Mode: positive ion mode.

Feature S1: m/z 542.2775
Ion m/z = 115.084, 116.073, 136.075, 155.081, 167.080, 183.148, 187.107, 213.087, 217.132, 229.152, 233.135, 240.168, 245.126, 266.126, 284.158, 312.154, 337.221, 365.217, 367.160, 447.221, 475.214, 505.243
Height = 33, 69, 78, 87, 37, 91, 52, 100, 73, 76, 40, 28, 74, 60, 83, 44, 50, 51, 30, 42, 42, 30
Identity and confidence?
No annotation. Observed at 282 s.

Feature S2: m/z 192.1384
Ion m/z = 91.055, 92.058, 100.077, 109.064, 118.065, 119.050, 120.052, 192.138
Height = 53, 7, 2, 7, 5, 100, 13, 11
ann = C7H7+, -, -, C7H9O+ (C5H9N lost), C8H8N+ (C4H10O lost), C8H7O+ (C4H11N lost), -, precursor
Annotation?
The ion is C12H18NO+. Class: Benzene and substituted derivatives. Observed at 286 s.

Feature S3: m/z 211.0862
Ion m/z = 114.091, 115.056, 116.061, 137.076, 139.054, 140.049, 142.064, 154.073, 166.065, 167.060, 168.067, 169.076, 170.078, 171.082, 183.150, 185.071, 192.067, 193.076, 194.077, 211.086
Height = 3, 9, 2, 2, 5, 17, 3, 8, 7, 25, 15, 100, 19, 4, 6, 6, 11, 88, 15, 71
ann = -, -, -, -, -, -, -, -, C12H8N+ (CH3NO lost), C11H7N2+ (C2H4O lost), -, C11H9N2+ (C2H2O lost), -, -, -, C11H9N2O+ (C2H2 lost), -, C13H9N2+ (H2O lost), -, precursor
Annotation?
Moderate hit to 1-acetyl beta carboline, CC(=O)c1nccc2c1[nH]c1ccccc12; C13H10N2O as [M+H]+. The formula is firmer than the structure. Observed at 294 s.

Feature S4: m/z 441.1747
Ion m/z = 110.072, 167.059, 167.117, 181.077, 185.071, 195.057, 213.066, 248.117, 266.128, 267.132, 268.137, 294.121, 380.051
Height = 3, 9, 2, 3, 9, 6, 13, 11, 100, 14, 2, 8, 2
ann = -, C11H7N2+, -, -, C11H9N2O+, C12H7N2O+, C12H9N2O2+, C16H14N3+, C16H16N3O+, -, -, -, -
What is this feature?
Likely formula C22H24N4O6 ([M+H]+, ion C22H25N4O6+). Class: Carboxylic acids and derivatives. Observed at 301 s.
Chance of each structure for C22H24N4O6 [M+H]+: CC(C)C(NC(=O)c1cc2c(cn1)[nH]c1ccccc12)C(=O)NC(CCC(=O)O)C(=O)O (in silico): 0.22; not listed: 0.78

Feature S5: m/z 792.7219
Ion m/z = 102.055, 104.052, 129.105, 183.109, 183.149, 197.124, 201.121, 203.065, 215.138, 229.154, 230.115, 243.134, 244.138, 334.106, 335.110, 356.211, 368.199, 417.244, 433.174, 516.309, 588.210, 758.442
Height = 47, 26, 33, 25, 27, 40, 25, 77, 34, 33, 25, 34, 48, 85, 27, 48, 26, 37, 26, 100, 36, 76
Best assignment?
Not annotated. Observed at 310 s.

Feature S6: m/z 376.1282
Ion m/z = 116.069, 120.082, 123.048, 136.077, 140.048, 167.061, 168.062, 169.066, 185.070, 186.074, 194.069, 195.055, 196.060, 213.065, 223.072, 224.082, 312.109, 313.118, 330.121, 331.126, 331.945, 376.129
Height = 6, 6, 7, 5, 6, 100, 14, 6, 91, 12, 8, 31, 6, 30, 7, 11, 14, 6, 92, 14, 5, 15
ann = C5H10NO2+, C8H10N+, -, C8H10NO+, C10H6N+, C11H7N2+, -, -, C11H9N2O+, -, -, C12H7N2O+, -, C12H9N2O2+, C10H11N2O4+, C13H10N3O+, -, -, C20H16N3O2+ (CH2O2 lost), -, -, precursor
What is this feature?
Likely formula C21H17N3O4 ([M+H]+, ion C21H18N3O4+). Observed at 312 s.
Chance of each structure for C21H17N3O4 [M+H]+: O=C(NC(Cc1ccc(O)cc1)C(=O)O)c1cc2c(cn1)[nH]c1ccccc12: 0.17; O=C(NC(Cc1ccc(O)cc1)C(=O)O)c1nccc2c1[nH]c1ccccc12 (in silico): 0.16; not listed: 0.67

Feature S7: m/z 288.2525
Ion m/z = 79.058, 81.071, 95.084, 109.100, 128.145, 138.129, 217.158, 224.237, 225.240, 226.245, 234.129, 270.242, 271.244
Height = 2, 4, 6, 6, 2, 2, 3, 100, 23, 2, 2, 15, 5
ann = -, -, C7H11+, C8H13+, -, -, -, C15H30N+ (CH2O2 + H2O lost), -, -, -, C16H32NO2+ (H2O lost), -
What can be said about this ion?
Likely formula C16H33NO3 ([M+H]+, ion C16H34NO3+). Observed at 318 s.
Chance of each structure for C16H33NO3 [M+H]+: CCCCCCCCCCCCCC(O)C(N)C(=O)O (in silico): 0.08; NC(CCCCCCCCCCCCCCO)C(=O)O (in silico): 0.05; not listed: 0.87

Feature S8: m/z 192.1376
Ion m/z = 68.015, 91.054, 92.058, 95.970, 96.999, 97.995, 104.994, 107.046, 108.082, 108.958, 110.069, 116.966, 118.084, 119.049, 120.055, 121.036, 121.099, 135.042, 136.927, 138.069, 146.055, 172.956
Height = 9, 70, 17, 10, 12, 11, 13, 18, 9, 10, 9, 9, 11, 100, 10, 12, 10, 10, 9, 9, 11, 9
ann = C3H2NO+, C7H7+, -, -, -, -, -, -, C7H10N+ (C5H8O lost), -, -, -, -, C8H7O+ (C4H11N lost), -, -, -, -, -, -, -, -
Annotation?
The ion is C12H18NO+. Class: Benzene and substituted derivatives. Observed at 321 s.

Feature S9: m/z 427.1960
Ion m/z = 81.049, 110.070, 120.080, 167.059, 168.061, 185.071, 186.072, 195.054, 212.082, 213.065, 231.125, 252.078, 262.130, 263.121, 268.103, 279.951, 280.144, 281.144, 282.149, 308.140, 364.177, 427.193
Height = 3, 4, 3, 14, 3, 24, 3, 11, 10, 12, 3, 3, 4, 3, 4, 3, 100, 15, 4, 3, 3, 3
ann = -, C5H8N3+, -, C11H7N2+, -, C11H9N2O+, -, -, C12H10N3O+, C12H9N2O2+, -, -, -, -, -, -, C17H18N3O+, -, -, -, -, -
Which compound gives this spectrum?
Likely formula C22H26N4O5 ([M+H]+, ion C22H27N4O5+). Class: Carboxylic acids and derivatives. Observed at 323 s.
Chance of each structure for C22H26N4O5 [M+H]+: CC(C)CC(NC(=O)c1cc2c(cn1)[nH]c1ccccc12)C(=O)NC(C(=O)O)C(C)O: 0.30; CCC(C)C(NC(=O)c1cc2c(cn1)[nH]c1ccccc12)C(=O)NC(C(=O)O)C(C)O: 0.29; not listed: 0.41

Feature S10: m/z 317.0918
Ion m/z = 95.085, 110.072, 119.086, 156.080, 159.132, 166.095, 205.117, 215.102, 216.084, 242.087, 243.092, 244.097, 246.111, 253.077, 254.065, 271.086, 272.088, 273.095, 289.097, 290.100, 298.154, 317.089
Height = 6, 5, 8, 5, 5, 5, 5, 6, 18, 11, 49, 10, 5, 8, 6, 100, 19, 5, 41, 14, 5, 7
ann = -, -, -, -, -, -, -, -, C16H10N+, -, C17H11N2+ (C2H2O3 lost), -, -, -, -, C18H11N2O+ (CH2O2 lost), -, -, C18H13N2O2+ (CO lost), -, -, precursor
What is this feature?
Likely formula C19H12N2O3 ([M+H]+, ion C19H13N2O3+). Observed at 346 s.
Chance of each structure for C19H12N2O3 [M+H]+: 1-benzoyl-9H-pyrido[3,4-b]indole-3-carboxylic acid, O=C(O)c1cc2c([nH]c3ccccc32)c(C(=O)c2ccccc2)n1: 0.16; not listed: 0.84

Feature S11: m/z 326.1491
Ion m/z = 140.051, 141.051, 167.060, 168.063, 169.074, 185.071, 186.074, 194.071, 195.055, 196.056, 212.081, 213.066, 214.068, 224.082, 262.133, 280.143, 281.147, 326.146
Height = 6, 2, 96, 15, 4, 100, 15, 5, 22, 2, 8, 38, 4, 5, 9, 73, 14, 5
ann = C10H6N+, -, C11H7N2+, -, -, C11H9N2O+, -, C12H8N3+, C12H7N2O+, -, C12H10N3O+, C12H9N2O2+, -, C13H10N3O+, C17H16N3+ (CH2O2 + H2O lost), C17H18N3O+ (CH2O2 lost), -, -
Identity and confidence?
Likely formula C18H19N3O3 ([M+H]+, ion C18H20N3O3+). Observed at 360 s.
Chance of each structure for C18H19N3O3 [M+H]+: CCC(C)C(NC(=O)c1cc2c(cn1)[nH]c1ccccc12)C(=O)O: 0.12; CCC(C)C(NC(=O)c1nccc2c1[nH]c1ccccc12)C(=O)O (in silico): 0.09; CC(C)CC(NC(=O)c1cc2c(cn1)[nH]c1ccccc12)C(=O)O: 0.05; not listed: 0.74

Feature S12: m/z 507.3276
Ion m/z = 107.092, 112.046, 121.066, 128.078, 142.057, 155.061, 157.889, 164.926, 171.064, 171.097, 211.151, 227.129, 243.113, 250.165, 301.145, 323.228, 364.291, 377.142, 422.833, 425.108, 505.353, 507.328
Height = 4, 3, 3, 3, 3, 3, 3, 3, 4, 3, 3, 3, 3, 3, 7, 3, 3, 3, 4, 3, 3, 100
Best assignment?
No annotation. Observed at 433 s.

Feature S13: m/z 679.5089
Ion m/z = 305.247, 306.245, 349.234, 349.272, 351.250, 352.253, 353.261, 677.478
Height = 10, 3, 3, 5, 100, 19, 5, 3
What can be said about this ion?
Unassigned. Observed at 484 s.

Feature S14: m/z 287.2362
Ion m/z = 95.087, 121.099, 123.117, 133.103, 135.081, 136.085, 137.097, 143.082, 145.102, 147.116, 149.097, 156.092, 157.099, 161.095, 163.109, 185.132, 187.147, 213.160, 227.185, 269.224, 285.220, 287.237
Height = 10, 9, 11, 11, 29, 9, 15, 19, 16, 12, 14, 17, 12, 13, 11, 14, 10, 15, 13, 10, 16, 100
ann = C7H11+, -, C9H15+, C10H13+, C9H11O+, -, C9H13O+, -, C11H13+, C11H15+, C10H13O+, -, -, C11H13O+, -, C14H17+, C14H19+, -, -, C20H29+ (H2O lost), -, precursor
What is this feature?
The ion is C20H31O+. Observed at 493 s.
Chance of each structure for C20H30O [M+H]+: CC(=O)C1=C2CC(C)=CC3C(C(C)C)CCC3(C)C2CC1: 0.07; CC1=CCC2C(C(C)C)CCC2(C)CC2=C(C)C(=O)CC12: 0.04; not listed: 0.89

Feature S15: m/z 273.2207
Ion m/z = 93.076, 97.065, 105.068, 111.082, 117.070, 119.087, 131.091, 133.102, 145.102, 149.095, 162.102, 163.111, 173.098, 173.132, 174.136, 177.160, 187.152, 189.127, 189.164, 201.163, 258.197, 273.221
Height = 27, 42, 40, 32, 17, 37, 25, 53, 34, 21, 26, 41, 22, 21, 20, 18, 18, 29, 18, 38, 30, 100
ann = -, C6H9O+, C8H9+, C7H11O+, C9H9+, C9H11+, -, C10H13+, C11H13+, C10H13O+, -, C11H15O+, -, C13H17+, -, -, -, C13H17O+ (C6H12 lost), C14H21+ (C5H8O lost), C15H21+ (C4H8O lost), -, precursor
What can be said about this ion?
The ion is C19H29O+. Observed at 498 s.

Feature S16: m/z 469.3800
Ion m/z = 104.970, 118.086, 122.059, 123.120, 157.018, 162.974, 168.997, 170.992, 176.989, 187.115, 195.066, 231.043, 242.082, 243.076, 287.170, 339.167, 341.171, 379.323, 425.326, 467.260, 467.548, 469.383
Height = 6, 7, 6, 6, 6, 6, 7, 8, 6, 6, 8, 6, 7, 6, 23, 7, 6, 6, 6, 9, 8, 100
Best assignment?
No confident match or formula. Observed at 643 s.

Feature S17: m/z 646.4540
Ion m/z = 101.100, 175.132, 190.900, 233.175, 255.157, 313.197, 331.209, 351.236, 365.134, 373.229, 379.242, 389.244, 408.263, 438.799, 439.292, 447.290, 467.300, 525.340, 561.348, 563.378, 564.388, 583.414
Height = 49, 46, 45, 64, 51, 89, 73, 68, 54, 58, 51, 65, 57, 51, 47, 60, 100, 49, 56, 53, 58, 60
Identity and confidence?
Unknown. Observed at 686 s.

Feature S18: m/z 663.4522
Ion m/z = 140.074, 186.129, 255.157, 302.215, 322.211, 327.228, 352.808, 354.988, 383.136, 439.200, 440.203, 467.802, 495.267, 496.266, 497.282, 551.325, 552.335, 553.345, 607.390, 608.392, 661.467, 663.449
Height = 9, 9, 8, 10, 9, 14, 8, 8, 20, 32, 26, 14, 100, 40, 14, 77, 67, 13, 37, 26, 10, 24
ann = -, -, -, -, -, -, -, -, -, C26H32O4P+, -, -, C30H40O4P+, -, -, C34H48O4P+, -, -, C38H56O4P+ (C4H8 lost), -, -, precursor
What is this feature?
[M+H]+ of C42H63O4P. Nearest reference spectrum Tris(2,4-di-tert-butylphenyl)phosphate, CC(C)(C)c1ccc(OP(=O)(Oc2ccc(C(C)(C)C)cc2C(C)(C)C)Oc2ccc(C(C)(C)C)cc2C(C)(C)C)c(C(C)(C)C)c1; the fit is partial, so an isomer is as likely. Observed at 695 s.

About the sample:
Source given for the study: environmental samples
Acquired on: maXis
Preparation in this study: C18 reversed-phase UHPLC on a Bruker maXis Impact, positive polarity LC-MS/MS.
Setting: cave
Material: bacterial isolate
Study: Cave Bacteria Metabolic Profiling
Keywords: Cave Bacteria
Repository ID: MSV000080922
